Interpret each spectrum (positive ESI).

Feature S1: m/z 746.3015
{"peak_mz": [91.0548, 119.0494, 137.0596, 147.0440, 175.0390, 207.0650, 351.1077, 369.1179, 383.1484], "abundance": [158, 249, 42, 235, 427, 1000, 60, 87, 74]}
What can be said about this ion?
Assigned ions: 207.0650 C11H11O4+, 175.0390 C10H7O3+. Ion C37H48NO15+, likely [M+NH4]+ of C37H44O15; structure open. Estimated probability 0.99. Collision energy 27.5.

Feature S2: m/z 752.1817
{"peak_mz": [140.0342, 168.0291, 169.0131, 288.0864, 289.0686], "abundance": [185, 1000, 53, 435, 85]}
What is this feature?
No annotation. Collision energy 27.5.

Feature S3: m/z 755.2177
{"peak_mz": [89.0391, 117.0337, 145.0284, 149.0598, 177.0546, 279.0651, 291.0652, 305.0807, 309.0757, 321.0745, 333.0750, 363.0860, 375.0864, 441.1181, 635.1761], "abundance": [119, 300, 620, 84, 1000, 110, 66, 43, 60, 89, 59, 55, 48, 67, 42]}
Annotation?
Ion C37H39O17+, likely [M+H]+ of C37H38O17; structure open. Likely class: Flavonoids. Estimated probability 1.00. Collision energy 27.5.

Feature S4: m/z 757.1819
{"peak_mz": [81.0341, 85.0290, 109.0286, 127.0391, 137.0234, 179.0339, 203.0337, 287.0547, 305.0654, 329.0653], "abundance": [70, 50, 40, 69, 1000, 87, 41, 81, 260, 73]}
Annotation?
Peaks explained: 305.0654 C15H13O7+, 137.0234 C7H5O3+. Ion formula probably C32H37O21+. Estimated probability 0.77. Collision energy 27.5.

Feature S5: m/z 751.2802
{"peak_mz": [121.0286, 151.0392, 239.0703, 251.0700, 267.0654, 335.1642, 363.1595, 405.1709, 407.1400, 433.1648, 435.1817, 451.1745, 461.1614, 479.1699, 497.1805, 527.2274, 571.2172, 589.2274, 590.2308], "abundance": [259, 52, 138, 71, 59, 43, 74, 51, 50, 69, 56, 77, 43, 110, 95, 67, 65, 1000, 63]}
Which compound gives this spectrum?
No annotation. Collision energy 27.5.

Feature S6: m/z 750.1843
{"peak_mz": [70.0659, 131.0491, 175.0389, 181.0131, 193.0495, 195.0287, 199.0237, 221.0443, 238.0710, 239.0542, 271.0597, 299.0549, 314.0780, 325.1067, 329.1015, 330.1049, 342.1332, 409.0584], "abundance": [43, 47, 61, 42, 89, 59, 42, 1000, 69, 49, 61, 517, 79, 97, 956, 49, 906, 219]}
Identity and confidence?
Unassigned. Collision energy 27.5.

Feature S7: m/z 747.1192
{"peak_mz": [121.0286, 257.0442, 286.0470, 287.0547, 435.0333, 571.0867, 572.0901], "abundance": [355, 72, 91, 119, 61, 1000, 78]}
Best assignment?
Fragments: 571.0867 C30H19O12+, 287.0547 C15H11O6+, 257.0442 C14H9O5+, 121.0286 C7H5O2+. Ion C36H27O18+, likely [M+H]+ of C36H26O18; structure open. Estimated probability 0.96. Collision energy 27.5.

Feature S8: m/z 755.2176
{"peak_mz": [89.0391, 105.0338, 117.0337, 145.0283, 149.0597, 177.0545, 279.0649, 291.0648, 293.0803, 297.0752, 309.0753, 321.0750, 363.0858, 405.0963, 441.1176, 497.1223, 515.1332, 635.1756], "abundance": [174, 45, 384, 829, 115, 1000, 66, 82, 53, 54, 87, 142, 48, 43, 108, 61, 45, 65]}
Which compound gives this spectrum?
Fragments: 441.1176 C23H21O9+, 177.0545 C10H9O3+, 149.0597 C9H9O2+, 145.0283 C9H5O2+, 117.0337 C8H5O+, 89.0391 C7H5+. Ion C37H39O17+, likely [M+H]+ of C37H38O17; structure open. Estimated probability 1.00. Collision energy 27.5.

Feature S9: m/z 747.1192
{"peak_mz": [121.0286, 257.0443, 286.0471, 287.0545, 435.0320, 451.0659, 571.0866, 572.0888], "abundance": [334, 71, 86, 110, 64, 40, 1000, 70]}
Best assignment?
Fragments: 571.0866 C30H19O12+, 287.0545 C15H11O6+, 121.0286 C7H5O2+. Ion C36H27O18+, likely [M+H]+ of C36H26O18; structure open. Estimated probability 0.96. Collision energy 27.5.

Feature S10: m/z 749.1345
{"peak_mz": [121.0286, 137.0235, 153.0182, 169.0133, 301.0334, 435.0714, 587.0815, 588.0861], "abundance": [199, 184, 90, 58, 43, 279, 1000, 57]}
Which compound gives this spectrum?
Fragment formulas: 587.0815 C30H19O13+, 435.0714 C23H15O9+, 137.0235 C7H5O3+, 121.0286 C7H5O2+. Ion C36H29O18+, likely [M+H]+ of C36H28O18; structure open. Likely class: Flavonoids. Estimated probability 0.94. Collision energy 27.5.

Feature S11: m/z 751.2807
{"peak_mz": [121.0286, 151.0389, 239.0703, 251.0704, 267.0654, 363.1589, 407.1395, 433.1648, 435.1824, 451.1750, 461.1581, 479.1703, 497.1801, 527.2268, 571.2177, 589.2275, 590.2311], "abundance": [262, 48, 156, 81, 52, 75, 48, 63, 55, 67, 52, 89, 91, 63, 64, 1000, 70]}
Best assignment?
Unknown. Collision energy 27.5.

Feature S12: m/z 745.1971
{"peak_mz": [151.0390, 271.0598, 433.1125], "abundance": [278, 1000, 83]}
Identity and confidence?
Fragment formulas: 433.1125 C21H21O10+, 271.0598 C15H11O5+, 151.0390 C8H7O3+. Ion C35H37O18+, likely [M+H]+ of C35H36O18; structure open. Likely class: Tannins. Estimated probability 0.92. Collision energy 27.5.

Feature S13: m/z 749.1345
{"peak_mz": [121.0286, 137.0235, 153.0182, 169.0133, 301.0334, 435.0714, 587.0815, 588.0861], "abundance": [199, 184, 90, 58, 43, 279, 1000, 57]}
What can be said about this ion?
Peaks explained: 587.0815 C30H19O13+, 435.0714 C23H15O9+, 121.0286 C7H5O2+. Ion C36H29O18+, likely [M+H]+ of C36H28O18; structure open. Likely class: Flavonoids. Estimated probability 0.94. Collision energy 27.5.

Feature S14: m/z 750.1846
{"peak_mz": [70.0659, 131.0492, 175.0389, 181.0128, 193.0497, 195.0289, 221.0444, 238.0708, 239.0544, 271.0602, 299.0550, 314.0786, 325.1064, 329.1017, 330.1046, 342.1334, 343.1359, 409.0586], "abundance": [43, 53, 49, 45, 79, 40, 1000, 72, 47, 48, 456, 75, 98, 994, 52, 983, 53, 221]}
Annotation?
No annotation. Collision energy 27.5.

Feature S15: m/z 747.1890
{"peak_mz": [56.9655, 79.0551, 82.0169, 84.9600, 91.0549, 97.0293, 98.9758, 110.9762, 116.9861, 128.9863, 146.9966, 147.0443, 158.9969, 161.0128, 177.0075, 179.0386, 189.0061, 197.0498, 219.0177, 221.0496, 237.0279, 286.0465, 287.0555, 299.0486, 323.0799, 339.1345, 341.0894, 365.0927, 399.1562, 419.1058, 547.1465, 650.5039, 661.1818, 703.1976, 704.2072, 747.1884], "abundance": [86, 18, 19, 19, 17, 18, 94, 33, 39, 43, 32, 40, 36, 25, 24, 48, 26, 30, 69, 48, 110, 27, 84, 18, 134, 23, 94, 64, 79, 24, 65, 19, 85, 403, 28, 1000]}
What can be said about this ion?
Not annotated. Collision energy 27.5.

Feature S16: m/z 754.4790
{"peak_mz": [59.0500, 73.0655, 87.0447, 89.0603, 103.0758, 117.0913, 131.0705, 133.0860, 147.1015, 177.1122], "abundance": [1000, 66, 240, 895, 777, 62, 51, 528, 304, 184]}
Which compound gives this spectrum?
Ion C33H72NO17+, likely [M+NH4]+ of C33H68O17; structure open. Estimated probability 0.91. Collision energy 27.5.
Chance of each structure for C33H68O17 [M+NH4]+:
  COCCOCCOCCOCCOCCOCCOCCOCCOCCOCCOCCOCCOCCOCCOCCOCCO, p=49%
  OCCCOCCOCCOCCOCCOCCOCCOCCOCCOCCOCCOCCOCCOCCOCCOCCO, p=6%
  other, p=45%

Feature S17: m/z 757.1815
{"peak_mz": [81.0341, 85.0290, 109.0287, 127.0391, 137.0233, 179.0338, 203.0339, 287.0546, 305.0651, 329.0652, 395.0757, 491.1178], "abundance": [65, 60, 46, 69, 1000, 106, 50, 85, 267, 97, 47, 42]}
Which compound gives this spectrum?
Main product ions: 305.0651 C15H13O7+, 137.0233 C7H5O3+. Ion C32H37O21+, likely [M+H]+ of C32H36O21; structure open. Estimated probability 0.77. Collision energy 27.5.

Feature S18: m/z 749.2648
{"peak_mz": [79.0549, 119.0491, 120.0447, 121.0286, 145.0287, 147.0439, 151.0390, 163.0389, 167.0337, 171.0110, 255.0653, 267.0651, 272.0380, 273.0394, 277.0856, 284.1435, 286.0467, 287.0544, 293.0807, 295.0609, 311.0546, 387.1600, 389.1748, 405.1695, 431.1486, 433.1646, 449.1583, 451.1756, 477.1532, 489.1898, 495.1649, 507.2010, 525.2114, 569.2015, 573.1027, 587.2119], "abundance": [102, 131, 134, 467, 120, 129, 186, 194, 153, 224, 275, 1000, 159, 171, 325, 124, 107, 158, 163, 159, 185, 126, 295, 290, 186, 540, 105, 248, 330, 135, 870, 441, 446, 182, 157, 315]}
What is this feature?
Main product ions: 495.1649 C27H27O9+, 433.1646 C26H25O6+, 267.0651 C16H11O4+. Ion C36H45O17+; neutral C36H44O17, RDBE 15; structure open. Collision energy 27.5.

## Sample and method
Species named by the depositors: Scutellaria barbata
MS platform: Q Exactive
Data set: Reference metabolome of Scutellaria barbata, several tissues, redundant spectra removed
